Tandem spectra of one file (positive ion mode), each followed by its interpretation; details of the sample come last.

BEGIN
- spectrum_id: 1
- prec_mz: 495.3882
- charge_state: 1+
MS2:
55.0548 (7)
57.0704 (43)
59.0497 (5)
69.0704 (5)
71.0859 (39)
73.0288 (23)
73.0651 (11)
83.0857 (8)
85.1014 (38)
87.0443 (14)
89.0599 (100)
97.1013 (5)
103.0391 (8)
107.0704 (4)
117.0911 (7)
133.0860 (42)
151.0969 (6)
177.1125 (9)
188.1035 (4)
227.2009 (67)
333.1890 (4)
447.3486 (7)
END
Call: Fragment formulas: 89.0599 C4H9O2+, 85.1014 C6H13+, 71.0859 C5H11+, 57.0704 C4H9+. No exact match. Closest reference: Laureth-5, CCCCCCCCCCCCOCCOCCOCCOCCOCCO ([M+H]+ 407.3367), shifted by +88.0524 (+C4H8O2). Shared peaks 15, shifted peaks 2. Formula C26H54O8, [M+H]+. The link is tentative. Retention time: 6.9 min.

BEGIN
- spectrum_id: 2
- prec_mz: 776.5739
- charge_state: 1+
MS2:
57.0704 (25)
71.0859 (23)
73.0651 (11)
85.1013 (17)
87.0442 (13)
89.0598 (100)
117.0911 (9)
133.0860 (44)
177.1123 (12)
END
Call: Assigned ions: 89.0598 C4H9O2+, 85.1013 C6H13+, 71.0859 C5H11+, 57.0704 C4H9+. Likely formula C38H78O14 ([M+NH4]+, ion C38H82NO14+). Likely class: Organooxygen compounds. Retention time: 7.0 min.
Possible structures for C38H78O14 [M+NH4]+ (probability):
- CCCCCCCCCCCCOCCOCCOCCOCCOCCOCCOCCOCCOCCOCCOCCOCCOCCO: 0.47
- not listed: 0.53

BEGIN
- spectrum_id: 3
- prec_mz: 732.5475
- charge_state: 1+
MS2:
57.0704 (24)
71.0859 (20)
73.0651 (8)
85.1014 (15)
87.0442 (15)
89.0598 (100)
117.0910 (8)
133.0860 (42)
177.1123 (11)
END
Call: Assigned ions: 89.0598 C4H9O2+, 71.0859 C5H11+, 57.0704 C4H9+. Likely formula C36H74O13 ([M+NH4]+, ion C36H78NO13+). Likely class: Organooxygen compounds. Retention time: 7.0 min.
Possible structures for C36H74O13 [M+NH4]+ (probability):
- CCCCCCCCCCCCOCCOCCOCCOCCOCCOCCOCCOCCOCCOCCOCCOCCO: 0.46
- not listed: 0.54

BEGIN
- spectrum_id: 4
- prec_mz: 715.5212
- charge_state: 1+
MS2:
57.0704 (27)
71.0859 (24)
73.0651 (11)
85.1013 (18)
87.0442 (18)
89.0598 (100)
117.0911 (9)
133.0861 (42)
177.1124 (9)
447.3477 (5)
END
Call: Fragment formulas: 89.0598 C4H9O2+, 87.0442 C4H7O2+, 85.1013 C6H13+, 73.0651 C4H9O+, 71.0859 C5H11+, 57.0704 C4H9+. Likely formula C36H74O13 ([M+H]+, ion C36H75O13+). Likely class: Organooxygen compounds. Retention time: 7.0 min.
Possible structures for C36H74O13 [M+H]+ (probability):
- CCCCCCCCCCCCOCCOCCOCCOCCOCCOCCOCCOCCOCCOCCOCCOCCO: 0.49
- not listed: 0.51

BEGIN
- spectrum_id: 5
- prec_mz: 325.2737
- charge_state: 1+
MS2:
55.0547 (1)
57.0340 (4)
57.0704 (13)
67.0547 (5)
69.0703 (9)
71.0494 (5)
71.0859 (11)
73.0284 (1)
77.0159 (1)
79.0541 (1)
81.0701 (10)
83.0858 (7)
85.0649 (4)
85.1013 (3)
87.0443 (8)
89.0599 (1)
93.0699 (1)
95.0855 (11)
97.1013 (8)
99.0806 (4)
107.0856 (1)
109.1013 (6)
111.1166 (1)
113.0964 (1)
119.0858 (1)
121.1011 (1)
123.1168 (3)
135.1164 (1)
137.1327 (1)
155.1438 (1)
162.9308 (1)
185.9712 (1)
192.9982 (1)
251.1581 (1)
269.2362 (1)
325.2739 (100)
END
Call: Fragment formulas: 95.0855 C7H11+, 87.0443 C4H7O2+, 81.0701 C6H9+, 71.0859 C5H11+, 69.0703 C5H9+, 57.0704 C4H9+. The ion is C20H37O3+. Retention time: 7.1 min.

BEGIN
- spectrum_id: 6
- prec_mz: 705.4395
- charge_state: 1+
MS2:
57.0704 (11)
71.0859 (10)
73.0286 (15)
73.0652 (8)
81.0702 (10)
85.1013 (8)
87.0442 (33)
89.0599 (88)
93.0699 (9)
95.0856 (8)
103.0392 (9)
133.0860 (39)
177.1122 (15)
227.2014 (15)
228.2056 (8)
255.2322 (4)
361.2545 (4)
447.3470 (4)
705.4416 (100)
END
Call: Likely formula C34H66O13 ([M+Na]+, ion C34H66NaO13+). Likely class: Fatty Acyls. Another ion of the same compound would help confirm this. Retention time: 7.1 min.

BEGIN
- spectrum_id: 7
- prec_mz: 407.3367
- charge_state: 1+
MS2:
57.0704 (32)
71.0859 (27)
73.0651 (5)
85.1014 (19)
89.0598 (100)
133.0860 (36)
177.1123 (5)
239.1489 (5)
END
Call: Fragments: 71.0859 C5H11+, 57.0704 C4H9+. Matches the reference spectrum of Laureth-5. Formula C22H46O6, ion [M+H]+, structure CCCCCCCCCCCCOCCOCCOCCOCCOCCO. Chain, branch and double-bond positions are not determined. Compound class: Organic oxygen compounds / Organooxygen compounds. Retention time: 7.1 min.

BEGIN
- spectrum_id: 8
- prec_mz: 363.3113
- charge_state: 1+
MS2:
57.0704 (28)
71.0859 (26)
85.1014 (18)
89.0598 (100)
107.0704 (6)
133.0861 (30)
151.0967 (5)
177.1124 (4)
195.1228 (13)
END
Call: Assigned ions: 85.1014 C6H13+, 71.0859 C5H11+, 57.0704 C4H9+. Putatively 3,6,9,12-Tetraoxatetracosan-1-ol (C20H42O5, [M+H]+): CCCCCCCCCCCCOCCOCCOCCOCCO Chain isomers are possible. Retention time: 7.2 min.

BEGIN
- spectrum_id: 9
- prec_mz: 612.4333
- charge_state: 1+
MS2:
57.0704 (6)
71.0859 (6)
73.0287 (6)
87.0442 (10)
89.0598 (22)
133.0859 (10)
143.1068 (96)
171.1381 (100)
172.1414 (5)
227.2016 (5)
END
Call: Assigned ions: 171.1381 C10H19O2+, 143.1068 C8H15O2+, 89.0598 C4H9O2+, 87.0442 C4H7O2+, 73.0287 C3H5O2+, 71.0859 C5H11+. Likely formula C30H58O11 ([M+NH4]+, ion C30H62NO11+). Likely class: Fatty Acyls. Retention time: 7.2 min.
Possible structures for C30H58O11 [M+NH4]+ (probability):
- CCCCCC(=O)OCCOCCOCCOCCOCCOCCOCCOCCOC(=O)C(CC)CCCC: 0.23
- CCCCCCCC(=O)OCCOCCOCCOCCOCCOCCOCCOCCOC(=O)CCCCC: 0.20
- not listed: 0.57

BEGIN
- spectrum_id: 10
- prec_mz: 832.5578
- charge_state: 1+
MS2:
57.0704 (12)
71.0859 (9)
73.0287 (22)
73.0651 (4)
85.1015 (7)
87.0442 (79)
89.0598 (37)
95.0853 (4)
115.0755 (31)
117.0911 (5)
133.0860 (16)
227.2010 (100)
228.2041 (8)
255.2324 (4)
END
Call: Peaks explained: 227.2010 C14H27O2+, 87.0442 C4H7O2+. Likely formula C40H78O16 ([M+NH4]+, ion C40H82NO16+). Likely class: Fatty Acyls. Retention time: 7.2 min.
Possible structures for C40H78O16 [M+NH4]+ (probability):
- CCCCCCCCCCCC(=O)OCCOCCOCCOCCOCCOCCOCCOCCOCCOCCOCCOCCOCCOC(C)=O (in silico): 0.14
- CCCCCCCCCCCC(=O)OCCOCCOCCOCCOCCOCCOCCOCCOCCOCCOCCOCCOCCC(=O)OC: 0.03
- not listed: 0.83

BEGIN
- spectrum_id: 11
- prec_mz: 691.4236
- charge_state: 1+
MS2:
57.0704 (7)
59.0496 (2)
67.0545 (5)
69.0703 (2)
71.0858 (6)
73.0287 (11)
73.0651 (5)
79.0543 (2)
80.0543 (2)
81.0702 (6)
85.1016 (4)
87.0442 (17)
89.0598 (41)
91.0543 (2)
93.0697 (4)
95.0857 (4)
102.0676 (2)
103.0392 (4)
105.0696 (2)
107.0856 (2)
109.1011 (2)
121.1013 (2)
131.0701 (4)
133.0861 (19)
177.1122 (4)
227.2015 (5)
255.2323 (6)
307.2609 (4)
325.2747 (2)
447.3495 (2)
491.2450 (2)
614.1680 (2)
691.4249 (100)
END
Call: Likely formula C33H64O13 ([M+Na]+, ion C33H64NaO13+). Likely class: Carboxylic acids and derivatives. Another ion of the same compound would help confirm this. Retention time: 7.2 min.

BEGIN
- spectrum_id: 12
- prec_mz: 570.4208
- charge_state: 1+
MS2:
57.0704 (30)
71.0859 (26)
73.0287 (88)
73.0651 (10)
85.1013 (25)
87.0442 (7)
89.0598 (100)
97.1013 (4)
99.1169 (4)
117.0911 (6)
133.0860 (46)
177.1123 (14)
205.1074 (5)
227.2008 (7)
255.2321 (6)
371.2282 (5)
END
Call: Fragments: 89.0598 C4H9O2+, 85.1013 C6H13+, 73.0651 C4H9O+, 73.0287 C3H5O2+, 71.0859 C5H11+, 57.0704 C4H9+. Likely formula C28H56O10 ([M+NH4]+, ion C28H60NO10+). Retention time: 7.3 min.
Possible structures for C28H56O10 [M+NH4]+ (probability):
- CCCCCCCCCCCC(=O)OCCOCCOCCOCCOCCOCCOCCOCCO: 0.25
- not listed: 0.75

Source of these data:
Mass spectrometer: Q Exactive
Study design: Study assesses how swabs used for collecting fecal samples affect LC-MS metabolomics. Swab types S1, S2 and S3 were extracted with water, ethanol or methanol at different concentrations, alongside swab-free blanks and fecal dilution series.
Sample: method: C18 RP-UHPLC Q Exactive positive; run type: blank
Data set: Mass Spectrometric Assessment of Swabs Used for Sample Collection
